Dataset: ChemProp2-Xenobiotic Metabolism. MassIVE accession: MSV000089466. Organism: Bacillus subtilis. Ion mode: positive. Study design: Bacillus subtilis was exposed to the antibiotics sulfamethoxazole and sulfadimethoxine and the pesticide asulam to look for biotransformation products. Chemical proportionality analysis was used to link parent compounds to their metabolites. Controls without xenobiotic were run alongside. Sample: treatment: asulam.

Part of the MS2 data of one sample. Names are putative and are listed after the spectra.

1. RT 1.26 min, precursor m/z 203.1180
86.0970   1; 106.0655   1 (C7H8N+ (C5H7NO lost)); 134.0602   11 (C8H8NO+ (C4H7N lost)); 158.1179   1; 161.0711   7 (C9H9N2O+ (C3H6 lost)); 185.1075   10 (C12H13N2+ (H2O lost)); 187.0867   1 (C11H11N2O+ (CH4 lost)); 188.0944   3 (C11H12N2O+•); 203.1179   100 (C12H15N2O+ (precursor))
2. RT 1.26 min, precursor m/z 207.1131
68.0501   3; 82.0659   3; 134.0684   11; 134.0963   3; 137.0710   9 (C7H9N2O+ (C4H6O lost)); 151.0504   8 (C7H7N2O2+ (C4H8 lost)); 162.0633   6; 164.0941   4; 165.0660   100 (C8H9N2O2+ (C3H6 lost)); 179.1180   55 (C10H15N2O+ (CO lost)); 190.0583   4; 207.1129   71 (C11H15N2O2+ (precursor))
3. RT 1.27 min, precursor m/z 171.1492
55.0549   13 (C4H7+); 69.0706   27 (C5H9+); 72.0450   85 (C3H6NO+ (C6H13N lost)); 72.0814   45 (C4H10N+ (C5H9NO lost)); 75.0560   11 (C2H7N2O+ (C7H12 lost)); 83.0862   24 (C6H11+ (C3H8N2O lost)); 86.0970   68 (C5H12N+ (C4H7NO lost)); 87.0558   4 (C3H7N2O+ (C6H12 lost)); 89.0715   100 (C3H9N2O+ (C6H10 lost)); 97.0655   16 (C6H9O+ (C3H10N2 lost)); 98.0970   22 (C6H12N+ (C3H7NO lost)); 100.0762   5 (C5H10NO+ (C4H9N lost)); 114.0916   23 (C6H12NO+ (C3H7N lost)); 126.0916   31 (C7H12NO+ (C2H7N lost)); 128.0497   8; 143.1175   8 (C7H15N2O+ (C2H4 lost)); 146.0600   4; 171.1492   83 (C9H19N2O+ (precursor))
4. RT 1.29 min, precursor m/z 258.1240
83.0610   4 (C4H7N2+); 84.0450   13 (C4H6NO+); 91.0547   7 (C7H7+); 111.0557   9 (C5H7N2O+); 120.0810   87 (C8H10N+); 147.0917   8 (C9H11N2+); 160.0758   9 (C10H10NO+ (C4H6N2O lost)); 167.0691   6; 171.0917   3; 175.0869   6 (C10H11N2O+ (C4H5NO lost)); 186.0914   19 (C12H12NO+ (C2H4N2O lost)); 187.0867   13 (C11H11N2O+ (C3H5NO lost)); 213.1024   17 (C13H13N2O+ (CH3NO lost)); 230.1289   63 (C13H16N3O+ (CO lost)); 241.0970   15 (C14H13N2O2+ (NH3 lost)); 258.1237   100 (C14H16N3O2+ (precursor))
5. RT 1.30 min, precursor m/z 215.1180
95.0245   20 (C4H3N2O+); 113.0349   88; 113.0712   5 (C5H9N2O+); 121.0400   17 (C6H5N2O+ (C7H10 lost)); 160.1123   5 (C11H14N+ (C2HNO lost)); 170.0966   7 (C12H12N+ (CH3NO lost)); 187.1231   100 (C12H15N2+ (CO lost)); 197.1075   13 (C13H13N2+ (H2O lost)); 215.1180   70 (C13H15N2O+ (precursor))
6. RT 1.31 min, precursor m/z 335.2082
108.0812   11 (C7H10N+); 136.0759   14 (C8H10NO+); 178.1228   19 (C11H16NO+); 193.1702   6 (C12H21N2+); 221.1650   100 (C13H21N2O+); 249.1595   10 (C14H21N2O2+ (C3H6N2O lost)); 307.0430   4; 318.1820   4; 335.2091   4 (C17H27N4O3+ (precursor))
7. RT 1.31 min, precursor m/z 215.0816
95.0245   24 (C4H3N2O+); 113.0349   100 (C4H5N2O2+); 113.0711   5; 121.0399   23 (C6H5N2O+ (C6H6O lost)); 160.1124   4; 170.0966   6; 187.1231   69; 197.1075   13; 215.0824   16 (C12H11N2O2+ (precursor))
8. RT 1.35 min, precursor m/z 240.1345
82.0657   24 (C5H8N+); 109.0764   19 (C6H9N2+); 110.0604   5 (C6H8NO+); 127.0868   100 (C6H11N2O+); 128.0708   19 (C6H10NO2+); 151.1231   6 (C9H15N2+ (C2H3NO3 lost)); 153.0659   13 (C7H9N2O2+ (C4H9NO lost)); 167.1179   5 (C9H15N2O+ (C2H3NO2 lost)); 195.1128   8 (C10H15N2O2+ (CH3NO lost)); 196.1209   23 (C10H16N2O2+•); 196.1443   6 (C10H18N3O+ (CO2 lost)); 197.1285   18 (C10H17N2O2+ (HNCO lost)); 198.0872   5 (C8H12N3O3+ (C3H6 lost)); 240.1344   51 (C11H18N3O3+ (precursor))

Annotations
1 (203.1180): The ion is C12H15N2O+. May be an in-source fragment.
2 (207.1131): The ion is C11H15N2O2+.
3 (171.1492): Ion C9H19N2O+, likely [M+H]+ of C9H18N2O; structure open.
Structure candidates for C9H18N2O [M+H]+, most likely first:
  23% 3-Cyclohexyl-1,1-dimethylurea, CN(C)C(=O)NC1CCCCC1
  77% something else
4 (258.1240): The ion is C14H16N3O2+.
5 (215.1180): The ion is C13H15N2O+. May be an in-source fragment.
6 (335.2082): Best ion formula, uncertain: C17H27N4O3+.
7 (215.0816): Ion C12H11N2O2+, likely [M+H]+ of C12H10N2O2; structure open.
Structure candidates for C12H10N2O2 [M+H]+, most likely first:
  16% O=C(C=Cc1ccc(O)cc1)c1cnc[nH]1 (in silico)
  84% something else
8 (240.1345): Best ion formula, uncertain: C11H18N3O3+.
